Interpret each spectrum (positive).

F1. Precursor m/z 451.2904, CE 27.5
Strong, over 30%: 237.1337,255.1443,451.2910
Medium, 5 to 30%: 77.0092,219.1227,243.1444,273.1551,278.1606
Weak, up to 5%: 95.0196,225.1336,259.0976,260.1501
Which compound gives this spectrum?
No annotation.

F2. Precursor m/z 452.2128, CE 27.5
Strong, over 30%: 85.0291 [C4H5O2+],127.0394 [C6H7O3+],169.1225 [C10H17O2+]
Medium, 5 to 30%: 59.0501 [C3H7O+],69.0344 [C4H5O+],71.0500 [C4H7O+],81.0343 [C5H5O+],81.0706 [C6H9+],87.0084 [C3H3O3+],87.0447 [C4H7O2+],97.0289 [C5H5O2+],97.0654 [C6H9O+],99.0446 [C5H7O2+],105.0189 [C3H5O4+],107.0859 [C8H11+],109.0290 [C6H5O2+],109.1016 [C8H13+],123.1173 [C9H15+],145.0497 [C6H9O4+],151.1120 [C10H15O+],159.0290 [C6H7O5+],187.1331 [C10H19O3+],231.0504 [C9H11O7+],301.0622,302.0634,332.0748,416.0955,434.1065
Which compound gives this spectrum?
Ion C19H34NO11+, likely [M+NH4]+ of C19H30O11; structure open. Estimated probability 0.95.

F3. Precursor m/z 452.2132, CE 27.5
Strong, over 30%: 81.0706 [C6H9+],169.1226 [C10H17O2+]
Medium, 5 to 30%: 71.0500 [C4H7O+],79.0550 [C6H7+],83.0499 [C5H7O+],85.0292 [C4H5O2+],109.1018 [C8H13+],123.1171 [C9H15+],127.0392 [C6H7O3+],151.1121 [C10H15O+],187.1331 [C10H19O3+],260.1000
Weak, up to 5%: 69.0344,81.0342,87.0083,105.0187,109.0286,216.0743
What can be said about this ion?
Ion C19H34NO11+, likely [M+NH4]+ of C19H30O11; structure open. Estimated probability 0.98.

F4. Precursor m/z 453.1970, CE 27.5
Strong, over 30%: 81.0706 [C6H9+],85.0291 [C4H5O2+],123.0443 [C7H7O2+],123.1171 [C9H15+],139.0391 [C7H7O3+],151.1119 [C10H15O+],169.1225 [C10H17O2+],187.1330 [C10H19O3+]
Medium, 5 to 30%: 69.0343 [C4H5O+],69.0706 [C5H9+],71.0499 [C4H7O+],81.0342 [C5H5O+],87.0084 [C3H3O3+],97.0290 [C5H5O2+],105.0186 [C3H5O4+],107.0858 [C8H11+],109.0290 [C6H5O2+],109.1015 [C8H13+],127.0392 [C6H7O3+],147.0441 [C9H7O2+],157.1225 [C9H17O2+],163.0391 [C9H7O3+],165.0548 [C9H9O3+],247.0595,285.0879,291.0865,297.0877,315.0970
What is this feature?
Ion C19H33O12+, likely [M+H]+ of C19H32O12; structure open. Estimated probability 0.91.

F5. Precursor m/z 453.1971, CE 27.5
Strong, over 30%: 81.0706 [C6H9+],85.0292 [C4H5O2+],123.0444 [C7H7O2+],123.1171 [C9H15+],139.0392 [C7H7O3+],151.1119 [C10H15O+],169.1226 [C10H17O2+],187.1331 [C10H19O3+]
Medium, 5 to 30%: 69.0343 [C4H5O+],69.0707 [C5H9+],71.0500 [C4H7O+],81.0343 [C5H5O+],87.0083 [C3H3O3+],97.0288 [C5H5O2+],107.0859 [C8H11+],109.0290 [C6H5O2+],109.1018 [C8H13+],127.0394 [C6H7O3+],145.0496 [C6H9O4+],147.0440 [C9H7O2+],157.1226 [C9H17O2+],163.0391 [C9H7O3+],165.0550 [C9H9O3+],205.1434 [C10H21O4+],267.0766,285.0871,291.0859,297.0876
What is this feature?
Ion C19H33O12+, likely [M+H]+ of C19H32O12; structure open. Estimated probability 0.92.

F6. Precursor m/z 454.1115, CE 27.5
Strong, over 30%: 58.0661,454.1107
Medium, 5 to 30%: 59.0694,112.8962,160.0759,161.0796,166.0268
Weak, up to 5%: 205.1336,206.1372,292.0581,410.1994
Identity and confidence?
No annotation.

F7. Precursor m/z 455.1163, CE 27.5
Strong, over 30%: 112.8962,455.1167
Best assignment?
Unassigned.

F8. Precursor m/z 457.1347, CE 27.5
Strong, over 30%: 247.0605 [C13H11O5+],259.0605 [C14H11O5+ loss of C6H14O7],277.0711 [C14H13O6+ loss of C6H12O6],301.0709,307.0818 [C15H15O7+ loss of C5H10O5],337.0925 [C16H17O8+ loss of C4H8O4],361.0923 [C18H17O8+ loss of C2H8O4],373.0923 [C19H17O8+ loss of CH8O4],385.0919 [C20H17O8+ loss of H8O4],421.1136 [C20H21O10+ loss of 2 H2O]
Medium, 5 to 30%: 61.0293 [C2H5O2+],189.0551 [C11H9O3+],201.0544 [C12H9O3+],213.0549 [C13H9O3+],217.0498 [C12H9O4+],229.0498 [C13H9O4+],231.0657 [C13H11O4+],235.0609 [C12H11O5+],273.0757 [C15H13O5+ loss of C5H12O7],289.0710 [C15H13O6+ loss of C5H12O6],295.0841,313.0711 [C17H13O6+ loss of C3H12O6],319.0806,325.0686,343.0809 [C18H15O7+ loss of C2H10O5],391.1029 [C19H19O9+ loss of CH6O3],403.1030 [C20H19O9+ loss of 3 H2O],439.1169
Identity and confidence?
The ion is C20H25O12+. Estimated probability 0.99.

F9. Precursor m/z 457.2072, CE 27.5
Strong, over 30%: 85.0292 [C4H5O2+],109.0653 [C7H9O+],191.1433 [C13H19O+]
Medium, 5 to 30%: 69.0344 [C4H5O+],81.0342 [C5H5O+],81.0705 [C6H9+],87.0084 [C3H3O3+],97.0291 [C5H5O2+],99.0446 [C5H7O2+],105.0188 [C3H5O4+],105.0705 [C8H9+],109.0290 [C6H5O2+],127.0393 [C6H7O3+],131.0858 [C10H11+],133.1016 [C10H13+],135.0807 [C9H11O+],145.0498 [C6H9O4+],159.0291 [C6H7O5+],173.1328 [C13H17+],195.1018 [C11H15O3+],209.1537 [C13H21O2+],231.0506 [C9H11O7+]
Weak, up to 5%: 53.0395 [C4H5+],55.0187 [C3H3O+],73.0293 [C3H5O2+],79.0550 [C6H7+],91.0547,123.0811 [C8H11O+]
What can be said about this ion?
The ion is C22H33O10+. Estimated probability 0.99.

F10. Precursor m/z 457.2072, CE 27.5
Strong, over 30%: 69.0343 [C4H5O+],191.1431 [C13H19O+],209.1537 [C13H21O2+]
Medium, 5 to 30%: 67.0551 [C5H7+],81.0341 [C5H5O+],81.0708 [C6H9+],85.0291 [C4H5O2+],91.0548 [C7H7+],93.0706 [C7H9+],95.0862 [C7H11+],97.0288 [C5H5O2+],107.0859 [C8H11+],109.0651 [C7H9O+],119.0860 [C9H11+],120.0448,121.0482,121.1015 [C9H13+],123.1168 [C9H15+],125.0964 [C8H13O+],127.0394 [C6H7O3+],131.0858 [C10H11+],135.0807 [C9H11O+],144.0809,149.0960 [C10H13O+],153.0909 [C9H13O2+],165.0911 [C10H13O2+],173.1327 [C13H17+],295.1610
Annotation?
Ion C22H33O10+, likely [M+H]+ of C22H32O10; structure open. Estimated probability 0.91.
Chance of each structure for C22H32O10 [M+H]+: CC1=CC(=O)CC(C)(C)C1C=CC(C)OC1OC(COC(=O)CC(=O)O)C(O)C(O)C1O (in silico), p=14%; other, p=86%

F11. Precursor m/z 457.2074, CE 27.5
Strong, over 30%: 85.0291 [C4H5O2+],109.0653 [C7H9O+],133.1014 [C10H13+],173.1328 [C13H17+],191.1432 [C13H19O+],209.1539 [C13H21O2+]
Medium, 5 to 30%: 69.0344 [C4H5O+],81.0343 [C5H5O+],81.0707 [C6H9+],87.0083 [C3H3O3+],97.0291 [C5H5O2+],99.0447 [C5H7O2+],105.0188 [C3H5O4+],105.0703 [C8H9+],107.0862 [C8H11+],109.0289 [C6H5O2+],121.1014 [C9H13+],123.0808 [C8H11O+],127.0393 [C6H7O3+],131.0859 [C10H11+],135.0807 [C9H11O+],137.0964 [C9H13O+],145.0495 [C6H9O4+],149.0967 [C10H13O+],151.1119 [C10H15O+],159.0290 [C6H7O5+],165.1276 [C11H17O+],231.0504 [C9H11O7+]
Annotation?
The ion is C22H33O10+. Estimated probability 0.99.

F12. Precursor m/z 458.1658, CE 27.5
Strong, over 30%: 232.0970 [C13H14NO3+],278.1024 [C14H16NO5+ loss of C6H12O6]
Medium, 5 to 30%: 173.0599 [C11H9O2+],175.0392 [C10H7O3+],201.0547 [C12H9O3+],296.1130 [C14H18NO6+ loss of C6H10O5],440.1558 [C20H26NO10+ loss of H2O],458.1663 [precursor]
Weak, up to 5%: 247.0603
What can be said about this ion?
Ion C20H28NO11+, likely [M+H]+ of C20H27NO11; structure open. Estimated probability 0.95.

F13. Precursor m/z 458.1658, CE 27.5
Strong, over 30%: 70.0660 [C4H8N+],116.0710 [C5H10NO2+],181.0497 [C9H9O4+],296.1132 [C14H18NO6+ loss of C6H10O5],326.0742,338.0742,380.0851
Medium, 5 to 30%: 85.0291 [C4H5O2+],121.0288 [C7H5O2+],122.0320,163.0391 [C9H7O3+],205.0496 [C11H9O4+],250.1074 [C13H16NO4+],295.0589,296.0650,308.0642,309.0722,323.0870,325.0704 [C18H13O6+ loss of C2H15NO5],337.0696,352.0904,366.1068,392.0849,404.0845,410.0959,422.0960,440.1059,458.1689 [precursor]
Best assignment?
Ion C20H28NO11+, likely [M+H]+ of C20H27NO11; structure open. Likely class: Carboxylic acids and derivatives. Estimated probability 0.99.

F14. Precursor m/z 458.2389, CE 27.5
Strong, over 30%: 70.0660 [C4H8N+],81.0707 [C6H9+],105.0704 [C8H9+],145.1014 [C11H13+],278.1755 [C16H24NO3+ loss of C6H12O6],296.1860 [C16H26NO4+ loss of C6H10O5]
Medium, 5 to 30%: 58.0660 [C3H8N+],67.0552 [C5H7+],69.0344 [C4H5O+],79.0549 [C6H7+],83.0501 [C5H7O+],84.0816 [C5H10N+],85.0291 [C4H5O2+],88.0764 [C4H10NO+],91.0549 [C7H7+],93.0704 [C7H9+],106.0867 [C4H12NO2+],107.0861 [C8H11+],117.0703 [C9H9+],119.0862 [C9H11+],128.0708 [C6H10NO2+],131.0859 [C10H11+],163.1122 [C11H15O+],173.0964 [C12H13O+],191.1070 [C12H15O2+],260.1647 [C16H22NO2+ loss of C6H14O7],343.1026 [C15H19O9+ loss of C7H17N],440.1560
What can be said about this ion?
The ion is C22H36NO9+. Estimated probability 0.92.

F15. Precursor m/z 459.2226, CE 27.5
Strong, over 30%: 119.0860 [C9H11+],133.1014 [C10H13+],175.1485 [C13H19+]
Medium, 5 to 30%: 69.0345 [C4H5O+],70.0660,72.0817,81.0343 [C5H5O+],81.0708 [C6H9+],85.0292 [C4H5O2+],86.0972,87.0085 [C3H3O3+],91.0549 [C7H7+],93.0706 [C7H9+],95.0862 [C7H11+],105.0187 [C3H5O4+],105.0703 [C8H9+],107.0862 [C8H11+],127.0393 [C6H7O3+],135.1171 [C10H15+],193.1590 [C13H21O+],211.1700 [C13H23O2+]
Weak, up to 5%: 84.0814,97.0292,99.0810 [C6H11O+],109.0290 [C6H5O2+],145.0497
What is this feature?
The ion is C22H35O10+. Estimated probability 0.99.

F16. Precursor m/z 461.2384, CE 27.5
Strong, over 30%: 121.1015 [C9H13+],177.1641 [C13H21+],213.1851 [C13H25O2+]
Medium, 5 to 30%: 55.0551 [C4H7+],67.0551 [C5H7+],69.0343 [C4H5O+],69.0707 [C5H9+],71.0500 [C4H7O+],81.0340 [C5H5O+],81.0706 [C6H9+],83.0862 [C6H11+],85.0291 [C4H5O2+],87.0083 [C3H3O3+],93.0705 [C7H9+],95.0861 [C7H11+],97.0290 [C5H5O2+],99.0811 [C6H11O+],105.0189 [C3H5O4+],105.0708 [C8H9+],107.0861 [C8H11+],109.1017 [C8H13+],123.1170 [C9H15+],125.0963 [C8H13O+],127.0392 [C6H7O3+],131.0492 [C9H7O+],135.1172 [C10H15+],137.1326 [C10H17+],195.1748 [C13H23O+]
Identity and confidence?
The ion is C22H37O10+. Estimated probability 1.00.

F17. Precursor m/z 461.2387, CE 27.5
Strong, over 30%: 121.1015 [C9H13+],177.1640 [C13H21+]
Medium, 5 to 30%: 55.0552 [C4H7+],67.0550 [C5H7+],69.0343 [C4H5O+],69.0707 [C5H9+],79.0552 [C6H7+],81.0706 [C6H9+],83.0862 [C6H11+],85.0291 [C4H5O2+],87.0084 [C3H3O3+],93.0706 [C7H9+],95.0861 [C7H11+],97.0290 [C5H5O2+],97.1018 [C7H13+],99.0810 [C6H11O+],105.0187 [C3H5O4+],105.0704 [C8H9+],107.0861 [C8H11+],109.1016 [C8H13+],119.0857 [C9H11+],125.0965 [C8H13O+],127.0393 [C6H7O3+],133.1017 [C10H13+],135.1171 [C10H15+],137.1324 [C10H17+],195.1745 [C13H23O+],213.1850 [C13H25O2+]
Annotation?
The ion is C22H37O10+. Estimated probability 1.00.

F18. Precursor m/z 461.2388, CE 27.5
Strong, over 30%: 69.0344 [C4H5O+],69.0708 [C5H9+],81.0343 [C5H5O+],85.0291 [C4H5O2+],95.0861 [C7H11+],109.0289 [C6H5O2+],127.0393 [C6H7O3+],177.1641 [C13H21+],195.1747 [C13H23O+],213.0760 [C10H13O5+],213.1853 [C13H25O2+]
Medium, 5 to 30%: 55.0551 [C4H7+],81.0706 [C6H9+],85.0655 [C5H9O+],87.0084 [C3H3O3+],97.0290 [C5H5O2+],99.0447 [C5H7O2+],99.0811 [C6H11O+],105.0187 [C3H5O4+],107.0862 [C8H11+],109.1017 [C8H13+],121.1017 [C9H13+],137.1328 [C10H17+],145.0496 [C6H9O4+],153.1274 [C10H17O+],159.0291 [C6H7O5+],195.0654 [C10H11O4+],461.2389 [precursor]
Annotation?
The ion is C22H37O10+. Estimated probability 0.99.

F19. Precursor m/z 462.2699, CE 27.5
Strong, over 30%: 264.1960 [C16H26NO2+ loss of C6H14O7],282.2065 [C16H28NO3+ loss of C6H12O6],300.2169 [C16H30NO4+ loss of C6H10O5]
Medium, 5 to 30%: 57.0344 [C3H5O+],67.0551 [C5H7+],69.0344 [C4H5O+],72.0816 [C4H10N+],79.0550 [C6H7+],81.0706 [C6H9+],83.0498 [C5H7O+],85.0291 [C4H5O2+],91.0549 [C7H7+],93.0705 [C7H9+],95.0498 [C6H7O+],95.0862 [C7H11+],97.0654 [C6H9O+],105.0703 [C8H9+],107.0497 [C7H7O+],107.0860 [C8H11+],117.0701 [C9H9+],119.0858 [C9H11+],131.0857 [C10H11+],133.0652 [C9H9O+],133.1014 [C10H13+],137.0963 [C9H13O+],147.1170 [C11H15+],175.1122 [C12H15O+],246.1857 [C16H24NO+]
Which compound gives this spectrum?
Ion C22H40NO9+, likely [M+H]+ of C22H39NO9; structure open. Likely class: Fatty Acyls. Estimated probability 0.95.

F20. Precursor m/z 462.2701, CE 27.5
Strong, over 30%: 282.2065 [C16H28NO3+ loss of C6H12O6],300.2171 [C16H30NO4+ loss of C6H10O5]
Medium, 5 to 30%: 57.0344 [C3H5O+],67.0552 [C5H7+],69.0342 [C4H5O+],69.0709 [C5H9+],72.0816 [C4H10N+],79.0550 [C6H7+],81.0706 [C6H9+],83.0499 [C5H7O+],85.0290 [C4H5O2+],91.0550 [C7H7+],93.0706 [C7H9+],95.0497 [C6H7O+],95.0860 [C7H11+],97.0654 [C6H9O+],105.0704 [C8H9+],107.0496 [C7H7O+],107.0860 [C8H11+],117.0703 [C9H9+],119.0857 [C9H11+],131.0858 [C10H11+],133.0651 [C9H9O+],133.1012 [C10H13+],137.0965 [C9H13O+],147.1170 [C11H15+],175.1117 [C12H15O+],264.1959 [C16H26NO2+ loss of C6H14O7]
Best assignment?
Ion C22H40NO9+, likely [M+H]+ of C22H39NO9; structure open. Likely class: Fatty Acyls. Estimated probability 0.95.

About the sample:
Study organism: Zanthoxylum armatum
MS platform: Q Exactive
Data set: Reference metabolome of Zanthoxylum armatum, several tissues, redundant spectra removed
